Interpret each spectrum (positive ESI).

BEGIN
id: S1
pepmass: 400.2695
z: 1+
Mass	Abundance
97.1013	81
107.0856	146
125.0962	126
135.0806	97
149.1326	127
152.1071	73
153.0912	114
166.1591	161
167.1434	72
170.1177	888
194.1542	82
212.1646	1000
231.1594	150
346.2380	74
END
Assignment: Likely formula C21H37NO6 ([M+H]+, ion C21H38NO6+). (p = 0.99). Retention 9.3 min.
Possible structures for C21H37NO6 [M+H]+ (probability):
  O=C(O)CCCCCCCCCCC(=O)NC(=O)CCCCCCCC(=O)O (in silico) 0.21
  none of these 0.79
Peak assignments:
  97.1013 C7H13+
  107.0856 C8H11+
  125.0962 C8H13O+
  135.0806 C9H11O+
  149.1326 C11H17+
  152.1071 C9H14NO+
  153.0912 C9H13O2+
  166.1591 C11H20N+
  167.1434 C11H19O+
  170.1177 C9H16NO2+
  194.1542 C12H20NO+
  212.1646 C12H22NO2+
  231.1594 C12H23O4+
  346.2380 C21H32NO3+ (loss of 3 H2O)

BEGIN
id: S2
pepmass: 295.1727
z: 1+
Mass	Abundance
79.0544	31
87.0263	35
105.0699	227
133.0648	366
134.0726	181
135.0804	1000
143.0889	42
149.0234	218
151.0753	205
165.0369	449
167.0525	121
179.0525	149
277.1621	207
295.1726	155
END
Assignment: Tentative composition C17H27O2S+. (p = 0.79). Retention 9.4 min.
Peak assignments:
  105.0699 C8H9+
  133.0648 C9H9O+
  134.0726 C9H10O+•
  135.0804 C9H11O+
  143.0889 C8H15S+
  151.0753 C9H11O2+
  165.0369 C9H9OS+
  167.0525 C9H11OS+
  179.0525 C10H11OS+
  277.1621 C17H25OS+ (loss of H2O)
  295.1726 precursor

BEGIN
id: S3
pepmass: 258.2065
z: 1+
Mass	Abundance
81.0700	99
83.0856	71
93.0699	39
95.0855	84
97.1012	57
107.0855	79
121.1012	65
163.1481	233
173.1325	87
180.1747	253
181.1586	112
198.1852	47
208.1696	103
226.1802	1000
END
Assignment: The ion is C14H28NO3+. Class: Fatty Acyls. (p = 1.00). Retention 9.2 min.
Peak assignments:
  81.0700 C6H9+
  83.0856 C6H11+
  95.0855 C7H11+
  97.1012 C7H13+
  107.0855 C8H11+
  121.1012 C9H13+
  163.1481 C12H19+ (loss of C2H9NO3)
  173.1325 C13H17+ (loss of CH11NO3)
  180.1747 C12H22N+ (loss of C2H6O3)
  181.1586 C12H21O+ (loss of C2H7NO2)
  198.1852 C12H24NO+ (loss of C2H4O2)
  208.1696 C13H22NO+ (loss of CH6O2)
  226.1802 C13H24NO2+ (loss of CH4O)

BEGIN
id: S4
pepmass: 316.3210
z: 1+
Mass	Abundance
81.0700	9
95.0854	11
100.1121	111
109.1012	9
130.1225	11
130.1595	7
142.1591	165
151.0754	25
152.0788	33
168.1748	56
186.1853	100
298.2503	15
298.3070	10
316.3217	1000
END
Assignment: The ion is C19H42NO2+. (p = 1.00). Retention 9.4 min.
Peak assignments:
  81.0700 C6H9+
  95.0854 C7H11+
  100.1121 C6H14N+
  109.1012 C8H13+
  130.1225 C7H16NO+
  130.1595 C8H20N+
  142.1591 C9H20N+
  168.1748 C11H22N+
  186.1853 C11H24NO+
  316.3217 precursor

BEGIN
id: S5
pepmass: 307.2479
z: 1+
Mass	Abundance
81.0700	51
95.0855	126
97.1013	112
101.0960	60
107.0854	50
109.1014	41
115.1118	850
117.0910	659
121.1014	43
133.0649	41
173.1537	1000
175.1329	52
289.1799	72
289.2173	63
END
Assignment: Likely formula C16H34O5 ([M+H]+, ion C16H35O5+). Class: Organooxygen compounds. (p = 0.99). Retention 9.2 min.
Peak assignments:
  81.0700 C6H9+
  95.0855 C7H11+
  97.1013 C7H13+
  101.0960 C6H13O+
  107.0854 C8H11+
  109.1014 C8H13+
  115.1118 C7H15O+
  117.0910 C6H13O2+
  121.1014 C9H13+
  173.1537 C10H21O2+
  175.1329 C9H19O3+

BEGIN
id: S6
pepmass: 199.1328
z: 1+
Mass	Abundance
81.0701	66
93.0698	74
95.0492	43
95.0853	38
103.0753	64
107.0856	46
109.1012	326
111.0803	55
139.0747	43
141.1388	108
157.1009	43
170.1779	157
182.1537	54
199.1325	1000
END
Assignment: The ion is C11H19O3+. May be an in-source fragment. (p = 1.00). Retention 9.4 min.
Peak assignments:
  81.0701 C6H9+
  93.0698 C7H9+
  95.0492 C6H7O+
  95.0853 C7H11+
  103.0753 C5H11O2+ (loss of C6H8O)
  107.0856 C8H11+ (loss of C3H8O3)
  109.1012 C8H13+ (loss of C3H6O3)
  111.0803 C7H11O+ (loss of C4H8O2)
  139.0747 C8H11O2+ (loss of C3H8O)
  199.1325 precursor

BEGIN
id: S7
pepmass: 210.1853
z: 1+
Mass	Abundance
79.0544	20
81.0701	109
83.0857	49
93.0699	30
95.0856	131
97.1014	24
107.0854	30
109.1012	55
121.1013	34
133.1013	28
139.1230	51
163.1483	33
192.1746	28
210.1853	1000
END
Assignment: The ion is C13H24NO+. (p = 1.00). Retention 9.2 min.
Peak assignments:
  79.0544 C6H7+
  81.0701 C6H9+
  83.0857 C6H11+
  93.0699 C7H9+
  95.0856 C7H11+
  97.1014 C7H13+
  107.0854 C8H11+
  109.1012 C8H13+
  121.1013 C9H13+ (loss of C4H11NO)
  133.1013 C10H13+ (loss of C3H11NO)
  163.1483 C12H19+ (loss of CH5NO)
  192.1746 C13H22N+ (loss of H2O)
  210.1853 precursor

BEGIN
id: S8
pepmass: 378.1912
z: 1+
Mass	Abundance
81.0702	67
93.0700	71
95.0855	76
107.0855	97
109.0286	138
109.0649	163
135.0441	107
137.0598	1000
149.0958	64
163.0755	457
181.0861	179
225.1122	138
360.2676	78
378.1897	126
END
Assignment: The ion is C20H28NO6+. Class: Organooxygen compounds. (p = 1.00). Retention 9.3 min.
Peak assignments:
  81.0702 C6H9+
  93.0700 C7H9+
  95.0855 C7H11+
  107.0855 C8H11+
  109.0286 C6H5O2+
  109.0649 C7H9O+
  135.0441 C8H7O2+
  137.0598 C8H9O2+
  149.0958 C10H13O+
  163.0755 C10H11O2+
  181.0861 C10H13O3+
  225.1122 C12H17O4+
  378.1897 precursor

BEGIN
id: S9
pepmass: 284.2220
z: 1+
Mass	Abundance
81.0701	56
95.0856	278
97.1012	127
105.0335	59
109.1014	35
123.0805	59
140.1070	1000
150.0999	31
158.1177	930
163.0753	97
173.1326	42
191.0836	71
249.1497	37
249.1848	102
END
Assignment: The ion is C16H30NO3+. (p = 1.00). Retention 9.3 min.
Peak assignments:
  81.0701 C6H9+
  95.0856 C7H11+
  97.1012 C7H13+
  105.0335 C7H5O+
  123.0805 C8H11O+
  140.1070 C8H14NO+
  158.1177 C8H16NO2+
  173.1326 C13H17+
  249.1848 C16H25O2+ (loss of H2O + NH3)

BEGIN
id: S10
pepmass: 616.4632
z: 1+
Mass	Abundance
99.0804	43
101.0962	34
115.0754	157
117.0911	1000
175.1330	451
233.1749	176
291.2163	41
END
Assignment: [M+NH4]+ of C30H62O11: PPG (10), CC(O)COC(C)COC(C)COC(C)COC(C)COC(C)COC(C)COC(C)COC(C)COC(C)CO, or an isomer much like it. Class: Organooxygen compounds. (p = 0.95). Retention 9.2 min.
Possible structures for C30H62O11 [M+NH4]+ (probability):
  PPG (10), CC(O)COC(C)COC(C)COC(C)COC(C)COC(C)COC(C)COC(C)COC(C)COC(C)CO 0.48
  CC(O)COC(C)COC(C)COC(C)COC(C)COCC(C)OCC(C)OCC(C)OCC(C)OCC(C)O 0.10
  none of these 0.42
Peak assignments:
  99.0804 C6H11O+
  115.0754 C6H11O2+
  117.0911 C6H13O2+
  175.1330 C9H19O3+
  233.1749 C12H25O4+
  291.2163 C15H31O5+

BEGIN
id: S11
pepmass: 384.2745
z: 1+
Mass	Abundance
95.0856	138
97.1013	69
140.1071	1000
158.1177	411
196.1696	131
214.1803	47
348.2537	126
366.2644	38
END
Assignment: The ion is C21H38NO5+. (p = 1.00). Retention 9.2 min.
Peak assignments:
  95.0856 C7H11+
  97.1013 C7H13+
  140.1071 C8H14NO+
  158.1177 C8H16NO2+
  196.1696 C12H22NO+
  214.1803 C12H24NO2+
  348.2537 C21H34NO3+ (loss of 2 H2O)

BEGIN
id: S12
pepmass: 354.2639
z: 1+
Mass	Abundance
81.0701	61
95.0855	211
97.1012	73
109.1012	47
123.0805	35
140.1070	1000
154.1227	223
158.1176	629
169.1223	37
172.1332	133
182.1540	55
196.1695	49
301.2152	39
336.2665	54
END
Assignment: The ion is C20H36NO4+. (p = 1.00). Retention 9.3 min.
Peak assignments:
  81.0701 C6H9+
  95.0855 C7H11+
  97.1012 C7H13+
  109.1012 C8H13+
  154.1227 C9H16NO+
  158.1176 C8H16NO2+
  172.1332 C9H18NO2+
  182.1540 C11H20NO+
  196.1695 C12H22NO+

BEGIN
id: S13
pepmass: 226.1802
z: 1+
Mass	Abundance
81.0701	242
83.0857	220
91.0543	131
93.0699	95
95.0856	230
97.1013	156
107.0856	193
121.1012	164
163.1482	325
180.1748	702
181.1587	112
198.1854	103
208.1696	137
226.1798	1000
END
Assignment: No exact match. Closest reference: Brassylic acid, O=C(O)CCCCCCCCCCCC(=O)O ([M+H-H2O]+ 227.1642), shifted by -0.9840 (+HN -O). Ion formula C13H24NO2+. Most simply O replaced by NH (such as acid to amide), position undetermined. The formula is firmer than the structure. Retention 9.2 min.
Peak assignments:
  81.0701 C6H9+
  83.0857 C6H11+
  91.0543 C7H7+
  93.0699 C7H9+
  95.0856 C7H11+
  97.1013 C7H13+
  107.0856 C8H11+
  121.1012 C9H13+
  163.1482 C12H19+ (loss of CH5NO2)
  180.1748 C12H22N+ (loss of CH2O2)
  181.1587 C12H21O+ (loss of CH3NO)
  208.1696 C13H22NO+ (loss of H2O)
  226.1798 precursor

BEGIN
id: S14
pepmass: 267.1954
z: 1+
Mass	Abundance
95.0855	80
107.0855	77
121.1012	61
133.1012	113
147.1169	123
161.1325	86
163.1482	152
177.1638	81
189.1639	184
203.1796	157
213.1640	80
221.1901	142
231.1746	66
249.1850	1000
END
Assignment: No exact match. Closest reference: 12,15-dihydroxy-7-methyl-8-oxabicyclo[11.3.0]hexadeca-2,10-dien-9-one, CC1CCCC=CC2CC(O)CC2C(O)C=CC(=O)O1 ([M+H-H2O]+ 263.1642), shifted by +4.0313 (+H4). That gives C16H27O3+. Probably four more hydrogens; the site is not known. The scaffold is a hypothesis. Retention 9.1 min.
Peak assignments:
  95.0855 C7H11+
  107.0855 C8H11+
  121.1012 C9H13+
  133.1012 C10H13+
  147.1169 C11H15+
  161.1325 C12H17+
  163.1482 C12H19+
  177.1638 C13H21+ (loss of C3H6O3)
  189.1639 C14H21+ (loss of C2H6O3)
  203.1796 C15H23+ (loss of CH2O2 + H2O)
  213.1640 C16H21+ (loss of 3 H2O)
  221.1901 C15H25O+ (loss of CH2O2)
  231.1746 C16H23O+ (loss of 2 H2O)
  249.1850 C16H25O2+ (loss of H2O)

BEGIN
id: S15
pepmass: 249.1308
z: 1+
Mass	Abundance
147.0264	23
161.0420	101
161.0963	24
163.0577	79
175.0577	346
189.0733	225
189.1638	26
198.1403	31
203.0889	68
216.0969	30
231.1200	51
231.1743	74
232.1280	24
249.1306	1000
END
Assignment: The ion is C15H21OS+. (p = 0.91). Retention 9.2 min.
Peak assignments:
  147.0264 C9H7S+
  161.0420 C10H9S+ (loss of C5H12O)
  161.0963 C11H13O+ (loss of C4H8S)
  163.0577 C10H11S+ (loss of C5H10O)
  175.0577 C11H11S+ (loss of C4H10O)
  189.0733 C12H13S+ (loss of C3H8O)
  189.1638 C14H21+ (loss of COS)
  203.0889 C13H15S+ (loss of C2H6O)
  231.1200 C15H19S+ (loss of H2O)
  249.1306 precursor

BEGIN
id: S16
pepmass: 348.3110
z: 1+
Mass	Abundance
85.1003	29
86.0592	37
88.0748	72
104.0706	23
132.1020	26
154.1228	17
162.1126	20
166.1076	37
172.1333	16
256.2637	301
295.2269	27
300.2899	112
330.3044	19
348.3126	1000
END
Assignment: The ion is C19H42NO4+. Class: Organonitrogen compounds. (p = 0.98). Retention 9.2 min.
Peak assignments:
  85.1003 C6H13+
  86.0592 C4H8NO+
  88.0748 C4H10NO+
  104.0706 C4H10NO2+
  132.1020 C6H14NO2+
  154.1228 C9H16NO+
  162.1126 C7H16NO3+
  166.1076 C6H16NO4+
  172.1333 C9H18NO2+
  256.2637 C16H34NO+ (loss of C3H8O3)
  300.2899 C18H38NO2+ (loss of CH4O2)
  348.3126 precursor

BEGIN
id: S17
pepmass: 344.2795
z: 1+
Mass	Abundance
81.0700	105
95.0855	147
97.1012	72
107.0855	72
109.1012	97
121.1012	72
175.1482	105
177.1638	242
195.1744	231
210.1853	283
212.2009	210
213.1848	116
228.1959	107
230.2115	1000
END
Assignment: The ion is C19H38NO4+. (p = 0.96). Retention 9.3 min.
Peak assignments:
  81.0700 C6H9+
  95.0855 C7H11+
  97.1012 C7H13+
  107.0855 C8H11+
  109.1012 C8H13+
  121.1012 C9H13+
  175.1482 C13H19+
  177.1638 C13H21+
  195.1744 C13H23O+
  210.1853 C13H24NO+
  212.2009 C13H26NO+
  213.1848 C13H25O2+
  228.1959 C13H26NO2+
  230.2115 C13H28NO2+

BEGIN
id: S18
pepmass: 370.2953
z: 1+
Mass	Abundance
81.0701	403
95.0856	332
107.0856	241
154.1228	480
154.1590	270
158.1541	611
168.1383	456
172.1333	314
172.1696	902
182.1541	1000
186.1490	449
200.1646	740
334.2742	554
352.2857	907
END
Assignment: The ion is C21H40NO4+. (p = 0.94). Retention 9.2 min.
Peak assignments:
  81.0701 C6H9+
  95.0856 C7H11+
  107.0856 C8H11+
  154.1228 C9H16NO+
  154.1590 C10H20N+
  158.1541 C9H20NO+
  168.1383 C10H18NO+
  172.1333 C9H18NO2+
  172.1696 C10H22NO+
  182.1541 C11H20NO+
  186.1490 C10H20NO2+
  200.1646 C11H22NO2+
  334.2742 C21H36NO2+ (loss of 2 H2O)
  352.2857 C21H38NO3+ (loss of H2O)

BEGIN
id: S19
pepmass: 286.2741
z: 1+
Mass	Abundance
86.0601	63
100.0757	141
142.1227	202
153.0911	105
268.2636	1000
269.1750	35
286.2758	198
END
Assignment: Likely formula C17H35NO2 ([M+H]+, ion C17H36NO2+). (p = 0.87). Retention 9.3 min.
Peak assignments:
  86.0601 C4H8NO+
  100.0757 C5H10NO+
  142.1227 C8H16NO+
  268.2636 C17H34NO+ (loss of H2O)
  286.2758 precursor

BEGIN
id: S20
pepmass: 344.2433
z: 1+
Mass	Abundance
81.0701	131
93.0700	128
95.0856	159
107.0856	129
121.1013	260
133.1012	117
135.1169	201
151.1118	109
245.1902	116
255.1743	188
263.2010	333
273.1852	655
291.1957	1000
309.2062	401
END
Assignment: Likely formula C18H30O5 ([M+NH4]+, ion C18H34NO5+). (p = 0.97). Retention 9.1 min.
Peak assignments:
  81.0701 C6H9+
  93.0700 C7H9+
  95.0856 C7H11+
  107.0856 C8H11+
  121.1013 C9H13+
  133.1012 C10H13+
  135.1169 C10H15+
  151.1118 C10H15O+
  245.1902 C17H25O+ (loss of CH9NO4)
  255.1743 C18H23O+ (loss of H11NO4)
  263.2010 C17H27O2+ (loss of CH7NO3)
  273.1852 C18H25O2+ (loss of H9NO3)
  291.1957 C18H27O3+ (loss of 2 H2O + NH3)
  309.2062 C18H29O4+ (loss of H2O + NH3)

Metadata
Source given for the study: environmental samples
MS platform: Q Exactive
Study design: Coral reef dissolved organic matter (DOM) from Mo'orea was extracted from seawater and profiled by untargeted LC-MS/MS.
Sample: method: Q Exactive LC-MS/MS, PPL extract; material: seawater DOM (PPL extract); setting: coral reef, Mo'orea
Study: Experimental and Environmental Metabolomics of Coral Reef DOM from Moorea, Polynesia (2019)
